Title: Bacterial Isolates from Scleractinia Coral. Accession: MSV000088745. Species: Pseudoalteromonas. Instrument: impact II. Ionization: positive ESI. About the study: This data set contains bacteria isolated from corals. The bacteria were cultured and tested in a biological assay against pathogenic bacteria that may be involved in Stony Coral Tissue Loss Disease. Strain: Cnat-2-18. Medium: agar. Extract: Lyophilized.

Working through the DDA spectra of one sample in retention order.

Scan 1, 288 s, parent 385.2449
70.0654;59(C4H8N+) 86.0967;17(C5H12N+) 110.0714;6(C5H8N3+)
127.0867;43(C6H11N2O+) 128.0900;4 155.0817;21(C7H11N2O2+)
169.1335;4 215.1391;100(C10H19N2O3+) 255.1344;1
268.1663;4(C13H22N3O3+) 272.1605;19(C12H22N3O4+) 339.2404;2
385.2445;26(C18H33N4O5+ precursor)
What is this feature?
Likely formula C18H32N4O5 ([M+H]+, ion C18H33N4O5+). Class: Polypeptides.
Candidates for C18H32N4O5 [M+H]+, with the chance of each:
- CC(C)CC(N)C(=O)NCC(=O)N1CCCC1C(=O)NC(C(=O)O)C(C)C (in silico) 0.11
- CCC(C)C(N)C(=O)NCC(=O)N1CCCC1C(=O)NC(C(=O)O)C(C)C (in silico) 0.09
- something else 0.80

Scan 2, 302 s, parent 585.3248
70.0650;28(C4H8N+) 131.1177;19(C6H15N2O+) 199.1079;35(C9H15N2O3+)
208.0975;5(C11H14NO3+) 227.1024;26 229.1181;20
344.1814;100(C15H26N3O6+) 585.3226;37(C26H45N6O9+ precursor)
Best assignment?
Likely formula C26H44N6O9 ([M+H]+, ion C26H45N6O9+). Class: Carboxylic acids and derivatives.
Candidates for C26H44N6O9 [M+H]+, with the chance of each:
- CC(C)CC(N)C(=O)NC(CCC(N)=O)C(=O)N1CCCC1C(=O)NC(CCC(=O)O)C(=O)NC(C(=O)O)C(C)C (in silico) 0.11
- CCC(C)C(N)C(=O)NC(CCC(N)=O)C(=O)N1CCCC1C(=O)NC(CCC(=O)O)C(=O)NC(C(=O)O)C(C)C (in silico) 0.07
- something else 0.82

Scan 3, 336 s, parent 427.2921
70.0655;23(C4H8N+) 86.0969;14(C5H12N+) 155.0828;5
185.1646;5(C10H21N2O+) 215.1388;100(C10H19N2O3+)
Annotation?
Likely formula C21H38N4O5 ([M+H]+, ion C21H39N4O5+). Class: Polypeptides.
Candidates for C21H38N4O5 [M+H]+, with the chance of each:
- CC(C)CC(NC(=O)C(N)C(C)C)C(=O)N1CCCC1C(=O)NC(C(=O)O)C(C)C 0.15
- CCC(C)C(NC(=O)C(N)C(C)C)C(=O)N1CCCC1C(=O)NC(C(=O)O)C(C)C (in silico) 0.07
- something else 0.78

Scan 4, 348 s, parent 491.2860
70.0651;32(C4H8N+) 136.0755;34(C8H10NO+) 183.1505;4
229.1550;100(C11H21N2O3+) 235.1447;4(C13H19N2O2+) 489.2703;8
Which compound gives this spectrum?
Likely formula C25H38N4O6 ([M+H]+, ion C25H39N4O6+).
Candidates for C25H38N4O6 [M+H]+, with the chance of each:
- tyrosyl-l-valyl-l-prolyl-l-leucine, CC(C)CC(NC(=O)C1CCCN1C(=O)C(NC(=O)C(N)Cc1ccc(O)cc1)C(C)C)C(=O)O 0.14
- CCC(C)C(NC(=O)C1CCCN1C(=O)C(NC(=O)C(N)Cc1ccc(O)cc1)C(C)C)C(=O)O (in silico) 0.04
- something else 0.82

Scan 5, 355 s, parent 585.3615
84.0808;23(C5H10N+) 102.0914;16(C5H12NO+) 165.1021;7(C9H13N2O+)
168.1017;61(C9H14NO2+) 183.1124;16(C9H15N2O2+) 185.1290;15(C9H17N2O2+)
201.1236;29 267.1345;21 283.1295;4
585.3609;100(C27H49N6O8+ precursor)
Identity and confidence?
The ion is C27H49N6O8+. Class: Macrolactams.

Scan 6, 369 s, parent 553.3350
70.0655;18(C4H8N+) 126.0548;5(C6H8NO2+) 200.1388;22(C9H18N3O2+)
229.1550;63(C11H21N2O3+) 326.2085;100
What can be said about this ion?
Likely formula C26H44N6O7 ([M+H]+, ion C26H45N6O7+). Class: Polypeptides.
Candidates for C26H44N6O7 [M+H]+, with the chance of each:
- CCC(C)C(NC(=O)C(N)CC(N)=O)C(=O)N1CCCC1C(=O)N1CCCC1C(=O)NC(CC(C)C)C(=O)O 0.47
- something else 0.53

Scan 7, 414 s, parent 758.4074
70.0652;37(C4H8N+) 72.0807;2 120.0805;4(C8H10N+)
169.0969;5(C8H13N2O2+) 171.1126;8(C8H15N2O2+) 199.1076;27(C9H15N2O3+)
217.1335;44(C13H17N2O+) 227.1023;66(C10H15N2O4+) 229.1180;18(C10H17N2O4+)
245.1279;23(C14H17N2O2+) 247.1286;13 268.1656;12(C13H22N3O3+)
273.1594;3 316.1661;3 326.1716;7
344.1818;100 374.1702;2 491.2494;5(C24H35N4O7+)
588.3029;9 758.4072;71(C37H56N7O10+ precursor)
Annotation?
Likely formula C37H55N7O10 ([M+H]+, ion C37H56N7O10+). Class: Carboxylic acids and derivatives.
Candidates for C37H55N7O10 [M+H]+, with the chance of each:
- CC(NC(=O)C(N)C(C)C)C(=O)N1CCCC1C(=O)NC(Cc1ccccc1)C(=O)N1CCCC1C(=O)NC(CCC(=O)O)C(=O)NC(C(=O)O)C(C)C (in silico) 0.19
- something else 0.81

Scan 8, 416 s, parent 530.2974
70.0652;55(C4H8N+) 120.0805;13(C8H10N+) 127.0862;64(C6H11N2O+)
155.0813;47(C7H11N2O2+) 183.1493;5(C10H19N2O+) 229.1542;100(C11H21N2O3+)
256.1439;2 284.1391;5(C16H18N3O2+) 302.1497;8(C16H20N3O3+)
376.2233;6(C20H30N3O4+) 399.2025;2 530.2959;45(C27H40N5O6+ precursor)
Identity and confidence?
Likely formula C27H39N5O6 ([M+H]+, ion C27H40N5O6+). Class: Polypeptides.
Candidates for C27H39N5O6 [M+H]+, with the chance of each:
- CCC(C)C(NC(=O)C1CCCN1C(=O)C(Cc1ccccc1)NC(=O)C1CCCN1C(=O)CN)C(=O)O 0.49
- CC(C)CC(NC(=O)C1CCCN1C(=O)C(Cc1ccccc1)NC(=O)C1CCCN1C(=O)CN)C(=O)O 0.21
- something else 0.30

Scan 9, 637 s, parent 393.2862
84.0810;21(C5H10N+) 100.0395;14(C4H6NO2+) 102.0915;36(C5H12NO+)
201.1237;21 275.1763;5(C16H23N2O2+) 292.2021;16(C16H26N3O2+)
302.1865;20(C19H26O3+•) 376.2593;100(C21H34N3O3+ (NH3 lost))
Annotation?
The ion is C21H37N4O3+.

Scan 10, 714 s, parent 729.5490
84.0807;20(C5H10N+) 100.0389;8(C4H6NO2+) 102.0912;16(C5H12NO+)
112.0388;3 138.0905;3 165.1012;9(C9H13N2O+)
183.1123;9(C9H15N2O2+) 201.1226;100 283.1281;7(C13H19N2O5+)
329.3148;15 401.2379;8 411.3197;5
529.4297;2 727.5282;5 729.5452;55(C37H73N6O8+ precursor)
Which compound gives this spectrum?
Likely formula C37H72N6O8 ([M+H]+, ion C37H73N6O8+). Class: Fatty Acyls.

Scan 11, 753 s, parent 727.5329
84.0810;21(C5H10N+) 100.0758;30(C5H10NO+) 102.0914;18(C5H12NO+)
119.1177;3 138.0911;4 153.1024;14(C8H13N2O+)
165.1021;9(C9H13N2O+) 181.0967;49(C9H13N2O2+) 199.1073;28(C9H15N2O3+)
201.1232;100 219.1344;10 283.1289;16
316.1498;6(C13H22N3O6+) 329.3159;25(C19H41N2O2+) 399.2236;30(C18H31N4O6+)
411.3214;9(C23H43N2O4+) 529.4317;22(C28H57N4O5+) 694.5118;2
727.5314;56(C37H71N6O8+ precursor)
Which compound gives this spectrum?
Likely formula C37H70N6O8 ([M+H]+, ion C37H71N6O8+). Class: Fatty Acyls.

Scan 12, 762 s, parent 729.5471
84.0812;21(C5H10N+) 102.0916;21(C5H12NO+) 112.0393;3
138.0915;4 165.1017;9(C9H13N2O+) 181.0962;11(C9H13N2O2+)
183.1127;7(C9H15N2O2+) 201.1230;100 283.1300;9
329.3156;18(C19H41N2O2+) 399.2228;8(C18H31N4O6+) 529.4302;8(C28H57N4O5+)
727.5292;15 729.5461;45(C37H73N6O8+ precursor)
Which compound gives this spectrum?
Likely formula C37H72N6O8 ([M+H]+, ion C37H73N6O8+). Class: Fatty Acyls.

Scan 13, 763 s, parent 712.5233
84.0809;10(C5H10N+) 100.0393;7(C4H6NO2+) 138.0913;3
166.0861;12(C9H12NO2+) 168.1013;3 184.0965;100(C9H14NO3+)
201.1233;35 283.1287;16(C13H19N2O5+) 329.3151;10(C19H41N2O2+)
384.2127;15(C18H30N3O6+) 529.4308;8(C28H57N4O5+) 611.4359;21(C32H59N4O7+)
694.5113;7(C37H68N5O7+ (H2O lost)) 712.5190;11(C37H70N5O8+ precursor)
Annotation?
Likely formula C37H69N5O8 ([M+H]+, ion C37H70N5O8+). Class: Fatty Acyls.
Candidates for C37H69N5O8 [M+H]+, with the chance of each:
- CCCCCCCCCCCCCC(=O)NCCCCCN(O)C(=O)CCC(=O)NCCCCCN(O)C(=O)CCC(=O)NCCCCC=O (in silico) 0.12
- something else 0.88

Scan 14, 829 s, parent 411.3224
69.0705;4(C5H9+) 71.0861;3 81.0701;3(C6H9+)
84.0811;41(C5H10N+) 86.0967;20(C5H12N+) 95.0857;7(C7H11+)
102.0916;12(C5H12NO+) 116.0341;5(C4H6NO3+) 128.0343;7(C5H6NO3+)
184.0971;12(C9H14NO3+) 201.1235;71 228.2328;3(C14H30NO+)
411.3215;100(C23H43N2O4+ precursor)
Which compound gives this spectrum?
The ion is C23H43N2O4+.

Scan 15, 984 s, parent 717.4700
67.0538;4 81.0698;20(C6H9+) 95.0852;23(C7H11+)
109.1013;16(C8H13+) 123.1160;12(C9H15+) 135.1162;11(C10H15+)
149.1322;6(C11H17+) 217.1937;4(C16H25+) 237.2213;5(C16H29O+)
545.4551;100(C35H61O4+) 577.5187;9(C37H69O4+)
Annotation?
Likely formula C38H69O10P ([M+H]+, ion C38H70O10P+). Class: Glycerophospholipids.

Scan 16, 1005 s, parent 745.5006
67.0554;3 81.0700;16(C6H9+) 95.0857;22(C7H11+)
97.1011;6(C7H13+) 109.1012;17(C8H13+) 121.1007;9(C9H13+)
135.1169;10(C10H15+) 149.1334;6(C11H17+) 237.2212;5(C16H29O+)
573.4874;100(C37H65O4+)
What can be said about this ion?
Likely formula C40H73O10P ([M+H]+, ion C40H74O10P+). Class: Glycerophospholipids.

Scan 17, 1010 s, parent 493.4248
67.0544;3(C5H7+) 81.0700;9(C6H9+) 95.0854;16(C7H11+)
97.1015;5(C7H13+) 109.1011;11(C8H13+) 121.1013;7(C9H13+)
135.1166;6(C10H15+) 149.1330;2(C11H17+) 209.1891;4(C14H25O+)
493.4246;100(C31H57O4+ precursor)
Identity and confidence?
Tentative composition C31H57O4+. May be an in-source fragment.

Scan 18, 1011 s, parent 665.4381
71.0855;4 83.0855;9(C6H11+) 85.1011;6(C6H13+)
95.0855;19(C7H11+) 97.1011;7(C7H13+) 109.1012;15(C8H13+)
111.1166;4(C8H15+) 121.1010;11(C9H13+) 123.1168;7(C9H15+)
135.1167;6(C10H15+) 149.1332;2 191.1794;4(C14H23+)
211.2051;5(C14H27O+) 285.2426;7(C17H33O3+) 493.4249;100(C31H57O4+)
What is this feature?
Tentative composition C34H66O10P+.

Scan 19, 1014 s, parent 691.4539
69.0700;7(C5H9+) 81.0700;17(C6H9+) 83.0857;21(C6H11+)
93.0699;9(C7H9+) 95.0855;22(C7H11+) 97.1013;16(C7H13+)
107.0854;7(C8H11+) 109.1012;21(C8H13+) 111.1169;8(C8H15+)
121.1012;26(C9H13+) 123.1168;8(C9H15+) 125.0964;3
135.1167;23(C10H15+) 149.1324;9(C11H17+) 153.1280;2
191.1793;8(C14H23+) 209.1897;10(C14H25O+) 219.2106;5(C16H27+)
237.2209;10(C16H29O+) 283.2264;10(C17H31O3+) 311.2578;12(C19H35O3+)
519.4400;100(C33H59O4+)
What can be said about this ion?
Likely formula C36H67O10P ([M+H]+, ion C36H68O10P+). Class: Glycerophospholipids.

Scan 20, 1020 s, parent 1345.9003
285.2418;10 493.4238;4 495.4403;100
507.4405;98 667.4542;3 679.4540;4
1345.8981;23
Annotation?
No annotation.

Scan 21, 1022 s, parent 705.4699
69.0706;5(C5H9+) 81.0698;16(C6H9+) 95.0857;19(C7H11+)
97.1016;14(C7H13+) 109.1011;15(C8H13+) 111.1170;7(C8H15+)
121.1008;23(C9H13+) 123.1168;12(C9H15+) 135.1165;22(C10H15+)
137.1331;7(C10H17+) 149.1333;7(C11H17+) 223.2054;5(C15H27O+)
237.2208;9(C16H29O+) 297.2422;9(C18H33O3+) 311.2577;10(C19H35O3+)
533.4563;100(C34H61O4+) 545.4564;21(C35H61O4+) 686.4756;18
What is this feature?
Likely formula C37H69O10P ([M+H]+, ion C37H70O10P+). Class: Glycerophospholipids.

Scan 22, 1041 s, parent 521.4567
69.0700;7(C5H9+) 81.0699;18(C6H9+) 83.0854;12(C6H11+)
85.1013;8(C6H13+) 93.0700;8(C7H9+) 95.0855;28(C7H11+)
97.1011;8(C7H13+) 99.0803;1 109.1012;12(C8H13+)
111.1172;3(C8H15+) 121.1010;11(C9H13+) 123.1167;5(C9H15+)
135.1168;7(C10H15+) 137.1323;2(C10H17+) 149.1322;2(C11H17+)
211.2057;3(C14H27O+) 521.4558;100(C33H61O4+ precursor)
Annotation?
Likely formula C33H62O5 ([M+H-H2O]+, ion C33H61O4+). Class: Glycerolipids.

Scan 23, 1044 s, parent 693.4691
71.0857;5(C5H11+) 81.0700;9(C6H9+) 83.0856;8(C6H11+)
85.1012;6(C6H13+) 95.0856;16(C7H11+) 97.1010;7(C7H13+)
109.1011;10(C8H13+) 111.1164;5(C8H15+) 121.1009;8(C9H13+)
123.1167;7(C9H15+) 125.0969;1 135.1164;7(C10H15+)
137.1320;4(C10H17+) 149.1318;2 151.1481;1
163.1481;1 211.2052;7(C14H27O+) 219.2107;4
237.2212;6(C16H29O+) 285.2421;7(C17H33O3+) 311.2578;7(C19H35O3+)
521.4554;100(C33H61O4+)
Which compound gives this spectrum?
Likely formula C36H69O10P ([M+H]+, ion C36H70O10P+). Class: Glycerophospholipids.

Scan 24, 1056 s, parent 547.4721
69.0699;10(C5H9+) 79.0543;11(C6H7+) 81.0699;26(C6H9+)
83.0857;20(C6H11+) 93.0697;18(C7H9+) 95.0855;31(C7H11+)
97.1011;15(C7H13+) 107.0855;11(C8H11+) 109.1012;12(C8H13+)
111.1168;4(C8H15+) 121.1009;23(C9H13+) 123.1168;6(C9H15+)
125.0963;1 135.1167;18(C10H15+) 137.1320;4(C10H17+)
149.1326;6(C11H17+) 163.1485;2(C12H19+) 237.2211;5(C16H29O+)
547.4719;100(C35H63O4+ precursor)
Which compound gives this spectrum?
Likely formula C35H64O5 ([M+H-H2O]+, ion C35H63O4+). Class: Glycerolipids.

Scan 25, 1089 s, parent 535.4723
69.0698;8(C5H9+) 81.0697;20(C6H9+) 83.0856;15(C6H11+)
95.0853;34(C7H11+) 97.1007;9(C7H13+) 109.1009;13(C8H13+)
121.1013;11(C9H13+) 135.1165;10(C10H15+) 149.1327;2(C11H17+)
535.4717;100(C34H63O4+ precursor)
What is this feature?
Tentative composition C34H63O4+.
